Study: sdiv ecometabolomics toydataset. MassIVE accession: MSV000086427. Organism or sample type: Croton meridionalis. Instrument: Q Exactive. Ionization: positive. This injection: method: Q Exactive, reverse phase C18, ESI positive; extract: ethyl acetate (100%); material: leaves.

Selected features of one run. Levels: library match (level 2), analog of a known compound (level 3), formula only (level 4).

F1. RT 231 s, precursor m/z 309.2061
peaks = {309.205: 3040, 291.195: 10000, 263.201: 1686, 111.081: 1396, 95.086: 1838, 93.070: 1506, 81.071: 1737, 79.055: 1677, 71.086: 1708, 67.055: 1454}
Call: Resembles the [M+H-2H2O]+ spectrum of FA 18:2;O3 (m/z 293.2111); the precursor differs by +O. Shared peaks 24, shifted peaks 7. That gives C18H29O4+. Treat the relationship as a lead only.
Annotated peaks: 309.205 = precursor | 291.195 = C18H27O3+ (H2O lost) | 263.201 = C17H27O2+ (CH2O2 lost) | 111.081 = C7H11O+ | 95.086 = C7H11+ | 93.070 = C7H9+ | 81.071 = C6H9+ | 79.055 = C6H7+ | 67.055 = C5H7+

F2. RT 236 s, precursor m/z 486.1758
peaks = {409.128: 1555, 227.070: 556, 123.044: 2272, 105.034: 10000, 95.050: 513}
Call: Ion C25H28NO9+, likely [M+NH4]+ of C25H24O9; structure open. Class: Carboxylic acids and derivatives.
Annotated peaks: 409.128 = C23H21O7+ (C2H7NO2 lost) | 227.070 = C14H11O3+ | 123.044 = C7H7O2+ | 105.034 = C7H5O+ | 95.050 = C6H7O+

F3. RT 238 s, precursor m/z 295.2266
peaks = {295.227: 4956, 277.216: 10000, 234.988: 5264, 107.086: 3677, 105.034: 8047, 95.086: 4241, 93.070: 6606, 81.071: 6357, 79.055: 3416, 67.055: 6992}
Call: Composition C18H31O3+; not identified further.
Annotated peaks: 295.227 = precursor | 277.216 = C18H29O2+ (H2O lost) | 107.086 = C8H11+ | 105.034 = C7H5O+ | 95.086 = C7H11+ | 93.070 = C7H9+ | 81.071 = C6H9+ | 79.055 = C6H7+ | 67.055 = C5H7+

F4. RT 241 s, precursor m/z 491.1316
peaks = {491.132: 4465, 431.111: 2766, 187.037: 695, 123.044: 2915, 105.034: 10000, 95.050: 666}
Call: Ion C25H24NaO9+, likely [M+Na]+ of C25H24O9; structure open. Class: Carboxylic acids and derivatives.
Annotated peaks: 491.132 = precursor | 431.111 = C23H20NaO7+ (C2H4O2 lost) | 187.037 = C9H8NaO3+ | 123.044 = C7H7O2+ | 105.034 = C7H5O+ | 95.050 = C6H7O+
Possible structures for C25H24O9 [M+Na]+ (probability): cleistenediol F, CC(=O)OC1C=CC(OC(=O)c2ccccc2)C(O)(COC(=O)c2ccccc2)C1OC(C)=O 11% | CC(=O)OCC1(O)C(OC(C)=O)C=CC(OC(=O)c2ccccc2)C1OC(=O)c1ccccc1 9% | CC(=O)OC1C=CC(OC(=O)c2ccccc2)C(OC(C)=O)C1(O)COC(=O)c1ccccc1 6% | CC(=O)OC1C=C(COC(=O)c2ccccc2)C(OC(C)=O)C(OC(=O)c2ccccc2)C1O (in silico) 5% | something else 69%

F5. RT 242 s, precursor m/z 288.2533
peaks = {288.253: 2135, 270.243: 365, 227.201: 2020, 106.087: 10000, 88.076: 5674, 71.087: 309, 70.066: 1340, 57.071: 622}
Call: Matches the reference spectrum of Lauryl diethanolamide. Formula C16H33NO3, ion [M+H]+, structure CCCCCCCCCCCC(=O)N(CCO)CCO. Branching and double-bond position are not determined by this spectrum. Class: Lipids and lipid-like molecules / Fatty Acyls.
Annotated peaks: 288.253 = precursor | 270.243 = C16H32NO2+ (H2O lost) | 227.201 = C14H27O2+ (C2H7NO lost) | 106.087 = C4H12NO2+ | 88.076 = C4H10NO+ | 71.087 = C5H11+ | 70.066 = C4H8N+ | 57.071 = C4H9+

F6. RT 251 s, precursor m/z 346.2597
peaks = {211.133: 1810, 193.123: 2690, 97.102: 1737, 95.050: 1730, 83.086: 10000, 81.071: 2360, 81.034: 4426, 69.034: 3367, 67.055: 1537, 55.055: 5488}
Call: Ion C18H36NO5+, likely [M+NH4]+ of C18H32O5; structure open.
Annotated peaks: 97.102 = C7H13+ | 95.050 = C6H7O+ | 83.086 = C6H11+ | 81.071 = C6H9+ | 81.034 = C5H5O+ | 69.034 = C4H5O+ | 67.055 = C5H7+ | 55.055 = C4H7+

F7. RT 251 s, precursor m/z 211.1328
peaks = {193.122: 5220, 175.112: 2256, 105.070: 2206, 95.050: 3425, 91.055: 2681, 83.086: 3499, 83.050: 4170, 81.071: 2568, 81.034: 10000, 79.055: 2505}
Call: Composition C12H19O3+; not identified further. Co-elutes with F6, which gives this ion as a fragment: possibly formed in the source.
Annotated peaks: 193.122 = C12H17O2+ (H2O lost) | 175.112 = C12H15O+ (2 H2O lost) | 105.070 = C8H9+ | 95.050 = C6H7O+ | 91.055 = C7H7+ | 83.086 = C6H11+ | 83.050 = C5H7O+ | 81.071 = C6H9+ | 81.034 = C5H5O+ | 79.055 = C6H7+

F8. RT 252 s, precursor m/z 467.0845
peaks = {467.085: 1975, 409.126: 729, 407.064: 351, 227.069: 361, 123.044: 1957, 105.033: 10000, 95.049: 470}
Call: Ion C23H21ClNaO7+, likely [M+Na]+ of C23H21ClO7; structure open. Class: Benzene and substituted derivatives.
Annotated peaks: 467.085 = precursor | 123.044 = C7H7O2+ | 105.033 = C7H5O+ | 95.049 = C6H7O+
Possible structures for C23H21ClO7 [M+Na]+ (probability): CC(=O)OC1C(COC(=O)c2ccccc2)=CC(Cl)C(O)C1OC(=O)c1ccccc1 16% | CC(=O)OC1C(OC(=O)c2ccccc2)C=CC(Cl)C1(O)COC(=O)c1ccccc1 (in silico) 12% | CC(=O)OC1C=CC(Cl)C(O)(COC(=O)c2ccccc2)C1OC(=O)c1ccccc1 (in silico) 6% | something else 66%

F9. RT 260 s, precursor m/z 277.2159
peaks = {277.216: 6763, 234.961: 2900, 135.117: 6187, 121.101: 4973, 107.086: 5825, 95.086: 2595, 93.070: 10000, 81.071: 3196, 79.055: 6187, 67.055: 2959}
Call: Composition C18H29O2+; not identified further.
Annotated peaks: 277.216 = precursor | 135.117 = C10H15+ | 121.101 = C9H13+ | 107.086 = C8H11+ | 95.086 = C7H11+ | 93.070 = C7H9+ | 81.071 = C6H9+ | 79.055 = C6H7+ | 67.055 = C5H7+

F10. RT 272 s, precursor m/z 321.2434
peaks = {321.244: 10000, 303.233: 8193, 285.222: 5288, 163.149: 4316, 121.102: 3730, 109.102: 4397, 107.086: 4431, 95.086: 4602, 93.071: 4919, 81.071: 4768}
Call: Composition C20H33O3+; not identified further.
Annotated peaks: 321.244 = precursor | 303.233 = C20H31O2+ (H2O lost) | 285.222 = C20H29O+ (2 H2O lost) | 163.149 = C12H19+ | 121.102 = C9H13+ | 109.102 = C8H13+ | 107.086 = C8H11+ | 95.086 = C7H11+ | 93.071 = C7H9+ | 81.071 = C6H9+

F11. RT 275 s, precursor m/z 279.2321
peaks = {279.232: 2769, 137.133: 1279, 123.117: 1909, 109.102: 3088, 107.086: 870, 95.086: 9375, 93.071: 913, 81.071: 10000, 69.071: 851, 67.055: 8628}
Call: Composition C18H31O2+; not identified further. Class: Fatty Acyls.
Annotated peaks: 279.232 = precursor | 137.133 = C10H17+ | 123.117 = C9H15+ | 109.102 = C8H13+ | 107.086 = C8H11+ | 95.086 = C7H11+ | 93.071 = C7H9+ | 81.071 = C6H9+ | 69.071 = C5H9+ | 67.055 = C5H7+

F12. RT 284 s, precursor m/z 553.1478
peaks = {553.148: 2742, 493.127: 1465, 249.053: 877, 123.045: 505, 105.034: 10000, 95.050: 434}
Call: Ion C30H26NaO9+, likely [M+Na]+ of C30H26O9; structure open.
Annotated peaks: 553.148 = precursor | 493.127 = C28H22NaO7+ (C2H4O2 lost) | 249.053 = C14H10NaO3+ | 123.045 = C7H7O2+ | 105.034 = C7H5O+ | 95.050 = C6H7O+
